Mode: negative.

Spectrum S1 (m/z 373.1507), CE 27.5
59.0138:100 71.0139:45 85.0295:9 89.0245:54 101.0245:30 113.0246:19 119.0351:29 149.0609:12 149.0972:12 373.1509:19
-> Ion C17H25O9-, likely [M-H]- of C17H26O9; structure open.
Peaks: m/z 59.0138 C2H3O2-; m/z 71.0139 C3H3O2-; m/z 85.0295 C4H5O2-; m/z 89.0245 C3H5O3-; m/z 101.0245 C4H5O3-; m/z 113.0246 C5H5O3-; m/z 119.0351 C4H7O4-; m/z 149.0609 C9H9O2-; m/z 149.0972 C10H13O-; m/z 373.1509 C17H25O9- precursor

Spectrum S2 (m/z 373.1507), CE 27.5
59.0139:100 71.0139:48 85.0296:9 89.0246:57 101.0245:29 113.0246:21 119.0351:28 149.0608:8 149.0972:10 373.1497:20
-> Ion C17H25O9-, likely [M-H]- of C17H26O9; structure open.
Peaks: m/z 59.0139 C2H3O2-; m/z 71.0139 C3H3O2-; m/z 85.0296 C4H5O2-; m/z 89.0246 C3H5O3-; m/z 101.0245 C4H5O3-; m/z 113.0246 C5H5O3-; m/z 119.0351 C4H7O4-; m/z 149.0608 C9H9O2-; m/z 149.0972 C10H13O-; m/z 373.1497 C17H25O9- precursor

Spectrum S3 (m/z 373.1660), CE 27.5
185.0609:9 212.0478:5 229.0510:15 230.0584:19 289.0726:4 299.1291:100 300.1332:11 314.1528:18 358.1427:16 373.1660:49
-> Composition C21H25O6-; not identified further.
Peaks: m/z 185.0609 C12H9O2-; m/z 229.0510 C13H9O4-; m/z 230.0584 C13H10O4-•; m/z 289.0726 C15H13O6- loss of C6H12; m/z 299.1291 C18H19O4- loss of C3H6O2; m/z 314.1528 C19H22O4-•; m/z 358.1427 C20H22O6-•; m/z 373.1660 C21H25O6- precursor

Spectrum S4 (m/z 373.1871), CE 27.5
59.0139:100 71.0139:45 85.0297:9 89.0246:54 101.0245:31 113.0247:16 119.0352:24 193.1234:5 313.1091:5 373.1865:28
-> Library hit: 2-[2-[(Z)-pent-2-enyl]-3-[3,4,5-trihydroxy-6-(hydroxymethyl)oxan-2-yl]oxycyclopentyl]acetic acid; C18H30O8; [M-H]-; CCC=CCC1C(CC(=O)O)CCC1OC1OC(CO)C(O)C(O)C1O. No standard was run, so an isomer is possible.
Peaks: m/z 59.0139 C2H3O2-; m/z 71.0139 C3H3O2-; m/z 85.0297 C4H5O2-; m/z 89.0246 C3H5O3-; m/z 101.0245 C4H5O3-; m/z 113.0247 C5H5O3-; m/z 119.0352 C4H7O4-; m/z 193.1234 C12H17O2-; m/z 373.1865 C18H29O8- precursor

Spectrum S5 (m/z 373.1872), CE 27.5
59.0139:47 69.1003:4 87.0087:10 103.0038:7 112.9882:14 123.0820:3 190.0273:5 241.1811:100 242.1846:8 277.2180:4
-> Ion C18H29O8-, likely [M-H]- of C18H30O8; structure open.
Peaks: m/z 59.0139 C2H3O2-; m/z 87.0087 C3H3O3-; m/z 103.0038 C3H3O4-; m/z 112.9882 C4HO4-; m/z 241.1811 C14H25O3-

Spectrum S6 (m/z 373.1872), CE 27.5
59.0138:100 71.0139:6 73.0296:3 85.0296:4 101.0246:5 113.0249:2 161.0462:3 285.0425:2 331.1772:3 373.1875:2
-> Ion C18H29O8-, likely [M-H]- of C18H30O8; structure open.
Peaks: m/z 59.0138 C2H3O2-; m/z 71.0139 C3H3O2-; m/z 101.0246 C4H5O3-; m/z 373.1875 C18H29O8- precursor

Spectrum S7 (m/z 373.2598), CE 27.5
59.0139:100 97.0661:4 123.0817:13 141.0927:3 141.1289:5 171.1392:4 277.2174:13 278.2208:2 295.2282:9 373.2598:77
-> Ion C20H37O6-, likely [M-H]- of C20H38O6; structure open.
Peaks: m/z 59.0139 C2H3O2-; m/z 97.0661 C6H9O-; m/z 123.0817 C8H11O-; m/z 141.1289 C9H17O-; m/z 277.2174 C18H29O2- loss of C2H8O4; m/z 295.2282 C18H31O3- loss of C2H6O3; m/z 373.2598 C20H37O6- precursor

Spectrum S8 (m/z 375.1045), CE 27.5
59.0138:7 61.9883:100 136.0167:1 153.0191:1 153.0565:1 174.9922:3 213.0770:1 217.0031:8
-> No confident match or formula.

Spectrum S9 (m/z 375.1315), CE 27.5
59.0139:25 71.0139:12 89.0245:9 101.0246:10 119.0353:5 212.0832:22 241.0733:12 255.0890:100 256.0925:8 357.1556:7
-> Level 3: C17H20N4O6 | [M-H]- | Riboflavin or isomer | Cc1cc2nc3c(=O)[nH]c(=O)nc-3n(CC(O)C(O)C(O)CO)c2cc1C.
Peaks: m/z 59.0139 C2H3O2-; m/z 71.0139 C3H3O2-; m/z 212.0832 C12H10N3O-; m/z 241.0733 C12H9N4O2-; m/z 255.0890 C13H11N4O2-

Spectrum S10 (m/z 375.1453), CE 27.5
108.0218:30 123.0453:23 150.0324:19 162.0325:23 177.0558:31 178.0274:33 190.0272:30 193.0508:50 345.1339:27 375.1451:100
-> Ion C20H23O7-, likely [M-H]- of C20H24O7; structure open.
Peaks: m/z 108.0218 C6H4O2-•; m/z 123.0453 C7H7O2-; m/z 150.0324 C8H6O3-•; m/z 162.0325 C9H6O3-•; m/z 177.0558 C10H9O3-; m/z 178.0274 C9H6O4-•; m/z 190.0272 C10H6O4-•; m/z 193.0508 C10H9O4-; m/z 345.1339 C19H21O6- loss of CH2O; m/z 375.1451 C20H23O7- precursor
Ranked candidates for C20H24O7 [M-H]-: COc1cc(C(=O)C(CO)Oc2ccc(CCCO)cc2OC)ccc1O (in silico) 0.12; something else 0.88

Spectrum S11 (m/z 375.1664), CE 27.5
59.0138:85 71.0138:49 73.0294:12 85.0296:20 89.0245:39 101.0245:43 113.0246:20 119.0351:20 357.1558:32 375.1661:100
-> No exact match. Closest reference: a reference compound, CC1=C(COC2OC(CO)C(O)C(O)C2O)C(C(CO)C(=O)O)CC1 ([M-H]- 361.1504), shifted by +14.0157 (+CH2). Ion C17H27O9-, neutral C17H28O9. Likely change: one more CH2 (methylated form or homolog). The link is tentative.
Peaks: m/z 59.0138 C2H3O2-; m/z 71.0138 C3H3O2-; m/z 73.0294 C3H5O2-; m/z 85.0296 C4H5O2-; m/z 89.0245 C3H5O3-; m/z 101.0245 C4H5O3-; m/z 113.0246 C5H5O3-; m/z 119.0351 C4H7O4-; m/z 357.1558 C17H25O8- loss of H2O; m/z 375.1661 C17H27O9- precursor

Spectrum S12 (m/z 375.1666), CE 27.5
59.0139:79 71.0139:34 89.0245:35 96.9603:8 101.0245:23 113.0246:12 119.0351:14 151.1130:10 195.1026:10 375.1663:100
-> Ion C17H27O9-, likely [M-H]- of C17H28O9; structure open.
Peaks: m/z 59.0139 C2H3O2-; m/z 71.0139 C3H3O2-; m/z 89.0245 C3H5O3-; m/z 101.0245 C4H5O3-; m/z 113.0246 C5H5O3-; m/z 119.0351 C4H7O4-; m/z 151.1130 C10H15O-; m/z 195.1026 C11H15O3-; m/z 375.1663 C17H27O9- precursor

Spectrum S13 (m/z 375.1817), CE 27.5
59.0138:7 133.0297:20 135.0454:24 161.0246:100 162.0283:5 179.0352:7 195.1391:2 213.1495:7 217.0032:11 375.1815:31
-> Ion C21H27O6-, likely [M-H]- of C21H28O6; structure open. Class: Cinnamic acids and derivatives.
Peaks: m/z 59.0138 C2H3O2-; m/z 133.0297 C8H5O2-; m/z 135.0454 C8H7O2-; m/z 161.0246 C9H5O3-; m/z 179.0352 C9H7O4-; m/z 213.1495 C12H21O3-; m/z 375.1815 C21H27O6- precursor

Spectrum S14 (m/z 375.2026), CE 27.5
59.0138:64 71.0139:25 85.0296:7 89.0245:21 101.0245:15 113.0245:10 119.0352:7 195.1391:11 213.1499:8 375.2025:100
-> Ion C18H31O8-, likely [M-H]- of C18H32O8; structure open.
Peaks: m/z 59.0138 C2H3O2-; m/z 71.0139 C3H3O2-; m/z 85.0296 C4H5O2-; m/z 89.0245 C3H5O3-; m/z 101.0245 C4H5O3-; m/z 113.0245 C5H5O3-; m/z 119.0352 C4H7O4-; m/z 195.1391 C12H19O2-; m/z 213.1499 C12H21O3-; m/z 375.2025 C18H31O8- precursor
Ranked candidates for C18H32O8 [M-H]-: O=C(O)CCCCCCCC=CCCOC1OC(CO)C(O)C(O)C1O 0.25; something else 0.75

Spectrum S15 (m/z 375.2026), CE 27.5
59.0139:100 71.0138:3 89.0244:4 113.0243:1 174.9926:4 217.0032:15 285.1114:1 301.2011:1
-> Composition C18H31O8-; not identified further.
Peaks: m/z 59.0139 C2H3O2-

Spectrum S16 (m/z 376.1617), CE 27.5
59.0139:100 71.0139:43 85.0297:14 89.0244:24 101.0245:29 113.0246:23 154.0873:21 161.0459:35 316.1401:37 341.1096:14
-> Composition C16H26NO9-; not identified further.
Peaks: m/z 59.0139 C2H3O2-; m/z 71.0139 C3H3O2-; m/z 85.0297 C4H5O2-; m/z 89.0244 C3H5O3-; m/z 101.0245 C4H5O3-; m/z 113.0246 C5H5O3-; m/z 154.0873 C8H12NO2-; m/z 161.0459 C6H9O5-; m/z 316.1401 C14H22NO7- loss of C2H4O2

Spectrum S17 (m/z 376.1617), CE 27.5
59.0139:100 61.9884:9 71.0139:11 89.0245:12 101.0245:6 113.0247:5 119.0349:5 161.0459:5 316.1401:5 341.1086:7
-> Composition C16H26NO9-; not identified further.
Peaks: m/z 59.0139 C2H3O2-; m/z 71.0139 C3H3O2-; m/z 89.0245 C3H5O3-; m/z 101.0245 C4H5O3-; m/z 113.0247 C5H5O3-; m/z 119.0349 C4H7O4-; m/z 161.0459 C6H9O5-; m/z 316.1401 C14H22NO7- loss of C2H4O2

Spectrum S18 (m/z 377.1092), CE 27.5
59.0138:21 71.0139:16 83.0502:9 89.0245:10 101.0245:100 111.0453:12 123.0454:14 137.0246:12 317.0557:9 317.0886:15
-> Composition C15H21O11-; not identified further.
Peaks: m/z 59.0138 C2H3O2-; m/z 71.0139 C3H3O2-; m/z 83.0502 C5H7O-; m/z 89.0245 C3H5O3-; m/z 101.0245 C4H5O3-; m/z 111.0453 C6H7O2-; m/z 123.0454 C7H7O2-; m/z 137.0246 C7H5O3-; m/z 317.0886 C13H17O9- loss of C2H4O2

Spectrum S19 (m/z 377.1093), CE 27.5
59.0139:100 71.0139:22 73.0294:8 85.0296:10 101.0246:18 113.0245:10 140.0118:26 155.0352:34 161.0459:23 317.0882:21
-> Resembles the [M+CH3COO]- spectrum of 2-[(4-hydroxy-3,5-dimethoxyphenyl)methoxy]-6-(hydroxymethyl)oxane-3,4,5-triol (COc1cc(COC2OC(CO)C(O)C(O)C2O)cc(OC)c1O, m/z 405.1402); the precursor differs by -C2H4. Likely C13H18O9, observed as [M+CH3COO]-. The scaffold is a hypothesis.
Peaks: m/z 59.0139 C2H3O2-; m/z 71.0139 C3H3O2-; m/z 73.0294 C3H5O2-; m/z 85.0296 C4H5O2-; m/z 101.0246 C4H5O3-; m/z 113.0245 C5H5O3-; m/z 140.0118 C6H4O4-•; m/z 155.0352 C7H7O4-; m/z 161.0459 C6H9O5-

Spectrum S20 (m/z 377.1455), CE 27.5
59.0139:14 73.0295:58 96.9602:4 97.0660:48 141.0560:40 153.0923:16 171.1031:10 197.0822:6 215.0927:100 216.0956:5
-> Ion C16H25O10-, likely [M-H]- of C16H26O10; structure open.
Peaks: m/z 59.0139 C2H3O2-; m/z 73.0295 C3H5O2-; m/z 97.0660 C6H9O-; m/z 141.0560 C7H9O3-; m/z 153.0923 C9H13O2-; m/z 171.1031 C9H15O3-; m/z 197.0822 C10H13O4-; m/z 215.0927 C10H15O5-

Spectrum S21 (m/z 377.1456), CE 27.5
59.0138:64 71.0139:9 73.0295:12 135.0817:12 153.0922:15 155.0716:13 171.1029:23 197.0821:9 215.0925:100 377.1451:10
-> Ion C16H25O10-, likely [M-H]- of C16H26O10; structure open.
Peaks: m/z 59.0138 C2H3O2-; m/z 71.0139 C3H3O2-; m/z 73.0295 C3H5O2-; m/z 135.0817 C9H11O-; m/z 153.0922 C9H13O2-; m/z 155.0716 C8H11O3-; m/z 171.1029 C9H15O3-; m/z 197.0821 C10H13O4-; m/z 215.0925 C10H15O5-; m/z 377.1451 C16H25O10- precursor

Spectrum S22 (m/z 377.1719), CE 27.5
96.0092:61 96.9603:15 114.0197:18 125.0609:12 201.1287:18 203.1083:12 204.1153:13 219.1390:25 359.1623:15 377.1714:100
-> Ion C19H25N2O6-, likely [M-H]- of C19H26N2O6; structure open.
Peaks: m/z 96.0092 C4H2NO2-; m/z 114.0197 C4H4NO3-; m/z 125.0609 C7H9O2-; m/z 201.1287 C14H17O-; m/z 203.1083 C13H15O2-; m/z 204.1153 C13H16O2-•; m/z 219.1390 C14H19O2-; m/z 359.1623 C19H23N2O5- loss of H2O; m/z 377.1714 C19H25N2O6- precursor
Ranked candidates for C19H26N2O6 [M-H]-: CC(C=CC1(O)C(C)=CC(=O)CC1(C)C)=CC(=O)NC(CC(N)=O)C(=O)O 0.13; something else 0.87

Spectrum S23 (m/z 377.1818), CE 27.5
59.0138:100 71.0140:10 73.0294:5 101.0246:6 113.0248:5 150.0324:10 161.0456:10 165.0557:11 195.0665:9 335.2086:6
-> Tentative composition C17H29O9-.
Peaks: m/z 59.0138 C2H3O2-; m/z 71.0140 C3H3O2-; m/z 73.0294 C3H5O2-; m/z 101.0246 C4H5O3-; m/z 113.0248 C5H5O3-; m/z 150.0324 C8H6O3-•; m/z 161.0456 C6H9O5-; m/z 165.0557 C9H9O3-; m/z 195.0665 C10H11O4-

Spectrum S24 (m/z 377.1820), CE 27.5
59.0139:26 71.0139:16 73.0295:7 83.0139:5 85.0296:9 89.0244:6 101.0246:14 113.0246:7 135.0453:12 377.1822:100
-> Ion C17H29O9-, likely [M-H]- of C17H30O9; structure open.
Peaks: m/z 59.0139 C2H3O2-; m/z 71.0139 C3H3O2-; m/z 73.0295 C3H5O2-; m/z 83.0139 C4H3O2-; m/z 85.0296 C4H5O2-; m/z 89.0244 C3H5O3-; m/z 101.0246 C4H5O3-; m/z 113.0246 C5H5O3-; m/z 135.0453 C8H7O2-; m/z 377.1822 C17H29O9- precursor

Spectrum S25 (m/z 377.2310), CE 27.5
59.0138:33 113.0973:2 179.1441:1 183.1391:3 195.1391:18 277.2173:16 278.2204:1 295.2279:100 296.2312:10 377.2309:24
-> Not annotated.

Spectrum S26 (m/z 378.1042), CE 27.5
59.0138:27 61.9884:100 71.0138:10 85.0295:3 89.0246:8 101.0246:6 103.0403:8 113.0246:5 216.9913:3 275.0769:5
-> Formula only (level 4): ion C14H20NO11-; adduct uncertain.
Peaks: m/z 59.0138 C2H3O2-; m/z 71.0138 C3H3O2-; m/z 89.0246 C3H5O3-; m/z 101.0246 C4H5O3-; m/z 103.0403 C4H7O3-; m/z 113.0246 C5H5O3-; m/z 275.0769 C11H15O8-

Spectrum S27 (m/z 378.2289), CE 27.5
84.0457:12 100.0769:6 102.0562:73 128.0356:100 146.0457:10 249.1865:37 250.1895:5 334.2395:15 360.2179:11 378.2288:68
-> Composition C21H32NO5-; not identified further.
Peaks: m/z 84.0457 C4H6NO-; m/z 100.0769 C5H10NO-; m/z 102.0562 C4H8NO2-; m/z 128.0356 C5H6NO3-; m/z 146.0457 C5H8NO4-; m/z 249.1865 C16H25O2-; m/z 334.2395 C20H32NO3- loss of CO2; m/z 360.2179 C21H30NO4- loss of H2O; m/z 378.2288 C21H32NO5- precursor

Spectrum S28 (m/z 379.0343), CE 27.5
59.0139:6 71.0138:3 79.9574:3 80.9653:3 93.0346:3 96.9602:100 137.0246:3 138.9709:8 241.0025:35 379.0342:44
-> Ion C13H15O11S-, likely [M-H]- of C13H16O11S; structure open.
Peaks: m/z 59.0139 C2H3O2-; m/z 96.9602 HO4S-; m/z 138.9709 C2H3O5S-; m/z 241.0025 C6H9O8S-; m/z 379.0342 C13H15O11S- precursor

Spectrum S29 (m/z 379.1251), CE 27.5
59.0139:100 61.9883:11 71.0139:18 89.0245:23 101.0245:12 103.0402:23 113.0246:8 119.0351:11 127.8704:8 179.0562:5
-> Composition C15H23O11-; not identified further.
Peaks: m/z 59.0139 C2H3O2-; m/z 71.0139 C3H3O2-; m/z 89.0245 C3H5O3-; m/z 101.0245 C4H5O3-; m/z 103.0402 C4H7O3-; m/z 113.0246 C5H5O3-; m/z 119.0351 C4H7O4-; m/z 179.0562 C6H11O6-

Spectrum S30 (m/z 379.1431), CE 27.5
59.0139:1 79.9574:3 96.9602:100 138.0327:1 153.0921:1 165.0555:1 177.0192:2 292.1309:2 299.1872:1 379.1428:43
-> Ion C16H27O8S-, likely [M-H]- of C16H28O8S; structure open.
Peaks: m/z 96.9602 HO4S-; m/z 379.1428 C16H27O8S- precursor

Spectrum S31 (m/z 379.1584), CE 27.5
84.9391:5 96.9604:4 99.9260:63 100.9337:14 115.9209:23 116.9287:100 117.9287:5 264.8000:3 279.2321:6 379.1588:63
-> Unassigned.

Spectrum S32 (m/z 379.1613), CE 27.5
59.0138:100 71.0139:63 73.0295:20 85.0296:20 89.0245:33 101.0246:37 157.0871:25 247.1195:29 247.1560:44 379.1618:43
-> Composition C16H27O10-; not identified further. Class: Fatty Acyls.
Peaks: m/z 59.0138 C2H3O2-; m/z 71.0139 C3H3O2-; m/z 73.0295 C3H5O2-; m/z 85.0296 C4H5O2-; m/z 89.0245 C3H5O3-; m/z 101.0246 C4H5O3-; m/z 157.0871 C8H13O3-; m/z 247.1195 C11H19O6-; m/z 247.1560 C12H23O5-; m/z 379.1618 C16H27O10- precursor

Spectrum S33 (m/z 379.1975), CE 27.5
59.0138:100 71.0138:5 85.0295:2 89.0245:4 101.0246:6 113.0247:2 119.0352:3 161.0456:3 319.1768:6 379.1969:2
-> Composition C17H31O9-; not identified further.
Peaks: m/z 59.0138 C2H3O2-; m/z 71.0138 C3H3O2-; m/z 89.0245 C3H5O3-; m/z 101.0246 C4H5O3-; m/z 319.1768 C15H27O7- loss of C2H4O2; m/z 379.1969 C17H31O9- precursor

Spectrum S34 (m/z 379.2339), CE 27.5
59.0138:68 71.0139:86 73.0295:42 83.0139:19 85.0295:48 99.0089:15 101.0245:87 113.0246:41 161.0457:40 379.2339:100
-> Ion C18H35O8-, likely [M-H]- of C18H36O8; structure open.
Peaks: m/z 59.0138 C2H3O2-; m/z 71.0139 C3H3O2-; m/z 73.0295 C3H5O2-; m/z 83.0139 C4H3O2-; m/z 85.0295 C4H5O2-; m/z 99.0089 C4H3O3-; m/z 101.0245 C4H5O3-; m/z 113.0246 C5H5O3-; m/z 161.0457 C6H9O5-; m/z 379.2339 C18H35O8- precursor

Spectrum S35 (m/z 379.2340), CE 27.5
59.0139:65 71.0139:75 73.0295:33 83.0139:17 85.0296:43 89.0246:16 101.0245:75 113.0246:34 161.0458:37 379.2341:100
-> Ion C18H35O8-, likely [M-H]- of C18H36O8; structure open.
Peaks: m/z 59.0139 C2H3O2-; m/z 71.0139 C3H3O2-; m/z 73.0295 C3H5O2-; m/z 83.0139 C4H3O2-; m/z 85.0296 C4H5O2-; m/z 89.0246 C3H5O3-; m/z 101.0245 C4H5O3-; m/z 113.0246 C5H5O3-; m/z 161.0458 C6H9O5-; m/z 379.2341 C18H35O8- precursor

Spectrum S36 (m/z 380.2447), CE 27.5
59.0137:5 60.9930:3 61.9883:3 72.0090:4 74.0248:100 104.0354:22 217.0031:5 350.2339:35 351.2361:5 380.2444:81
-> Tentative composition C21H34NO5-.
Peaks: m/z 59.0137 C2H3O2-; m/z 72.0090 C2H2NO2-; m/z 74.0248 C2H4NO2-; m/z 104.0354 C3H6NO3-; m/z 350.2339 C20H32NO4- loss of CH2O; m/z 380.2444 C21H34NO5- precursor

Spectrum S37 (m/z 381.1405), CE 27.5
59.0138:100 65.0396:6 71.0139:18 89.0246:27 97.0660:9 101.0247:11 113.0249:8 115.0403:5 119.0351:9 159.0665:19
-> Composition C15H25O11-; not identified further.
Peaks: m/z 59.0138 C2H3O2-; m/z 65.0396 C5H5-; m/z 71.0139 C3H3O2-; m/z 89.0246 C3H5O3-; m/z 97.0660 C6H9O-; m/z 101.0247 C4H5O3-; m/z 113.0249 C5H5O3-; m/z 115.0403 C5H7O3-; m/z 119.0351 C4H7O4-; m/z 159.0665 C7H11O4-

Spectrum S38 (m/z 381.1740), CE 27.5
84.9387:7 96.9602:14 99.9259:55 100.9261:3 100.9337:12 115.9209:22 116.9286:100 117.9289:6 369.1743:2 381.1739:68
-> No annotation.

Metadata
Study organism: Clematis chinensis
Instrument: Q Exactive
Project: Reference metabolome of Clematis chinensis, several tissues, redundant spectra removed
